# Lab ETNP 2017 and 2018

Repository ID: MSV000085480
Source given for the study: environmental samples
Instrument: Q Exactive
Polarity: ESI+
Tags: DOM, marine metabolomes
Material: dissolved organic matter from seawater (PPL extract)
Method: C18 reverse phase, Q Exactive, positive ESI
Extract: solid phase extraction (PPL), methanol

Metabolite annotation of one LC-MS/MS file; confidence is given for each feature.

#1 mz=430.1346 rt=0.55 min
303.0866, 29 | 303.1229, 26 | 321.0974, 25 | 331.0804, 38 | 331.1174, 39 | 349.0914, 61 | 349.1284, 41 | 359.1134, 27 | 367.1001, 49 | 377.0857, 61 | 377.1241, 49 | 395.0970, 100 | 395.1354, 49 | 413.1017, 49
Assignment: C18H24NO11+; most likely C18H20O11 as [M+NH4]+. No structure assigned. (p = 0.95).
Assigned peaks: 303.0866 C16H15O6+; 303.1229 C17H19O5+; 321.0974 C16H17O7+; 331.0804 C17H15O7+; 349.0914 C17H17O8+; 377.0857 C18H17O9+; 395.0970 C18H19O10+

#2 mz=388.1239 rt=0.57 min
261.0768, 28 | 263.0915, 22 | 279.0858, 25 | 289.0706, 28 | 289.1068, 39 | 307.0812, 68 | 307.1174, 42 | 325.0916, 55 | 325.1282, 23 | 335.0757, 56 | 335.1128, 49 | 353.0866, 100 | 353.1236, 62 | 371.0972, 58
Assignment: C16H22NO10+; most likely C16H18O10 as [M+NH4]+. No structure assigned. (p = 0.93).
Assigned peaks: 263.0915 C14H15O5+; 279.0858 C14H15O6+; 289.0706 C15H13O6+; 307.0812 C15H15O7+; 325.0916 C15H17O8+; 335.0757 C16H15O8+; 353.0866 C16H17O9+; 371.0972 C16H19O10+

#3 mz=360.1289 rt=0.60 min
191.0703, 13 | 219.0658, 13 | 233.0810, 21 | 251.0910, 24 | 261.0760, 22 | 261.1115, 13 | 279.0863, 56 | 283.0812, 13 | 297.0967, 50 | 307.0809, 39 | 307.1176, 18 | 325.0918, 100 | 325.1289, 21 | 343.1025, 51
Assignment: Composition C15H22NO9+; not identified further. (p = 0.99).
Assigned peaks: 191.0703 C11H11O3+; 219.0658 C12H11O4+; 233.0810 C13H13O4+; 251.0910 C13H15O5+; 261.0760 C14H13O5+; 279.0863 C14H15O6+; 283.0812 C13H15O7+; 297.0967 C14H17O7+; 307.0809 C15H15O7+; 325.0918 C15H17O8+; 343.1025 C15H19O9+

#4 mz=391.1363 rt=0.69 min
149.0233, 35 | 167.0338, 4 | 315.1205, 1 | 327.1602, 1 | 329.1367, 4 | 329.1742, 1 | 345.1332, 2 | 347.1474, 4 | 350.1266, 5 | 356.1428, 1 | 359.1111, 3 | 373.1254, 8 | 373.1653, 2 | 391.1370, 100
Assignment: C18H24NaO8+; most likely C18H24O8 as [M+Na]+. No structure assigned. (p = 0.92).
Assigned peaks: 149.0233 C8H5O3+; 167.0338 C8H7O4+; 329.1367 C17H22NaO5+; 347.1474 C17H24NaO6+; 359.1111 C17H20NaO7+; 373.1254 C18H22NaO7+; 391.1370 precursor

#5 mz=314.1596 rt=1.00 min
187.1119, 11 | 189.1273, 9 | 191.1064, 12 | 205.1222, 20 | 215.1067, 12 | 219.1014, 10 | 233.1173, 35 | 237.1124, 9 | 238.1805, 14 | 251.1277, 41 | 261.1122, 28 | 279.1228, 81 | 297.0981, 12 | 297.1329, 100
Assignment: Level 3: related to the [M+NH4]+ ion of Ambrosic acid, C=C(C(=O)O)C1CC2(C)C(=O)CCC23OC1CC3C, with +O2 (+31.9898 Da). That gives C15H20O6 ([M+NH4]+). The scaffold is a hypothesis.
Assigned peaks: 187.1119 C13H15O+; 191.1064 C12H15O2+; 205.1222 C13H17O2+; 215.1067 C14H15O2+; 219.1014 C13H15O3+; 233.1173 C14H17O3+; 251.1277 C14H19O4+; 261.1122 C15H17O4+; 279.1228 C15H19O5+; 297.1329 C15H21O6+

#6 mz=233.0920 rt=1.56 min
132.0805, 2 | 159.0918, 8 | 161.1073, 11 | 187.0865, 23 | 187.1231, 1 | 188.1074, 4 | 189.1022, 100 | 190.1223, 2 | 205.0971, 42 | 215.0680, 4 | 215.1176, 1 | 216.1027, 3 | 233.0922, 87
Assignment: C12H13N2O3+; most likely C12H12N2O3 as [M+H]+. No structure assigned. (p = 0.87).
Candidates for C12H12N2O3 [M+H]+, with the chance of each: 4,6,7-trimethyl-3-oxoquinoxaline-2-carboxylic acid, Cc1cc2nc(C(=O)O)c(=O)n(C)c2cc1C 16%; 2-(6,7-dimethyl-3-oxo-4H-quinoxalin-2-yl)acetic acid, Cc1cc2nc(CC(=O)O)c(=O)[nH]c2cc1C 7%; other 77%
Assigned peaks: 159.0918 C10H11N2+; 161.1073 C10H13N2+; 187.0865 C11H11N2O+; 189.1022 C11H13N2O+; 205.0971 C11H13N2O2+; 233.0922 precursor

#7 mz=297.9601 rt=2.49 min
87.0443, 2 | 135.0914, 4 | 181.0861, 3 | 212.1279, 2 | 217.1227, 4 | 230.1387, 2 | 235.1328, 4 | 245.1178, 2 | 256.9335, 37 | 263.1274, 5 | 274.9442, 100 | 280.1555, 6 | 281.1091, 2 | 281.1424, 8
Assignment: Unassigned.

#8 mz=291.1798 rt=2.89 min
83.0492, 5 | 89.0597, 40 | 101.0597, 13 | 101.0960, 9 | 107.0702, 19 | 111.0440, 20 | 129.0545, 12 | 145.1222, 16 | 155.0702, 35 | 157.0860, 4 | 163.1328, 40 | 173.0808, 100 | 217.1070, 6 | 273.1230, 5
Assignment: C14H27O6+; most likely C14H26O6 as [M+H]+. No structure assigned. (p = 0.97).
Candidates for C14H26O6 [M+H]+, with the chance of each: 6-[2-(2-butoxyethoxy)ethoxy]-6-oxohexanoic acid, CCCCOCCOCCOC(=O)CCCCC(=O)O 46%; other 54%
Assigned peaks: 83.0492 C5H7O+; 89.0597 C4H9O2+; 101.0597 C5H9O2+; 101.0960 C6H13O+; 107.0702 C4H11O3+; 111.0440 C6H7O2+; 129.0545 C6H9O3+; 145.1222 C8H17O2+; 155.0702 C8H11O3+; 157.0860 C8H13O3+; 163.1328 C8H19O3+; 173.0808 C8H13O4+; 217.1070 C10H17O5+

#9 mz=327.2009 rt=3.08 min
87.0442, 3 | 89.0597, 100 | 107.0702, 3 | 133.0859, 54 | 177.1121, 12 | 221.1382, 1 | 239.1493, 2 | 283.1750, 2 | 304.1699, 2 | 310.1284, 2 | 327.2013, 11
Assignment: Composition C14H31O8+; not identified further. Class: Organooxygen compounds. (p = 1.00).
Assigned peaks: 89.0597 C4H9O2+; 133.0859 C6H13O3+; 177.1121 C8H17O4+; 327.2013 precursor

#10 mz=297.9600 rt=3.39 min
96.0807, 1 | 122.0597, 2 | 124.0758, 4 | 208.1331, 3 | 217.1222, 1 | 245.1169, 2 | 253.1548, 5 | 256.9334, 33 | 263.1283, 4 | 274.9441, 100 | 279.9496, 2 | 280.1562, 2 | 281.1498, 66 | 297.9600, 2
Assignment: Not annotated.

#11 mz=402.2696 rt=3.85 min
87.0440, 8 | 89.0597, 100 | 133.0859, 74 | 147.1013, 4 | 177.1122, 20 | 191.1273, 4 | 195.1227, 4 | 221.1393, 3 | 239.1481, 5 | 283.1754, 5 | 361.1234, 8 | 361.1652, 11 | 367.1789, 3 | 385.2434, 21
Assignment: C17H40NO9+; most likely C17H36O9 as [M+NH4]+. No structure assigned. (p = 0.95).
Assigned peaks: 87.0440 C4H7O2+; 89.0597 C4H9O2+; 133.0859 C6H13O3+; 177.1122 C8H17O4+; 239.1481 C10H23O6+; 283.1754 C12H27O7+; 385.2434 C17H37O9+

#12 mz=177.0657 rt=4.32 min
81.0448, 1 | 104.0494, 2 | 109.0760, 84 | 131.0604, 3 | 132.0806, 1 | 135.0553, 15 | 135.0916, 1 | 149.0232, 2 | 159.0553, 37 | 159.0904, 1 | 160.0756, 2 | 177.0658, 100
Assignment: C9H9N2O2+; most likely C9H8N2O2 as [M+H]+. No structure assigned. (p = 0.94).
Candidates for C9H8N2O2 [M+H]+, with the chance of each: 1,5-dihydro-1,5-benzodiazepine-2,4-dione, O=C1CC(=O)Nc2ccccc2N1 32%; 2-hydroxy-7-methylpyrido[1,2-a]pyrimidin-4-one, Cc1ccc2nc(O)cc(=O)n2c1 6%; 2-hydroxy-8-methylpyrido[1,2-a]pyrimidin-4-one, Cc1ccn2c(=O)cc(O)nc2c1 4%; other 58%
Assigned peaks: 135.0553 C7H7N2O+; 159.0553 C9H7N2O+; 177.0658 precursor
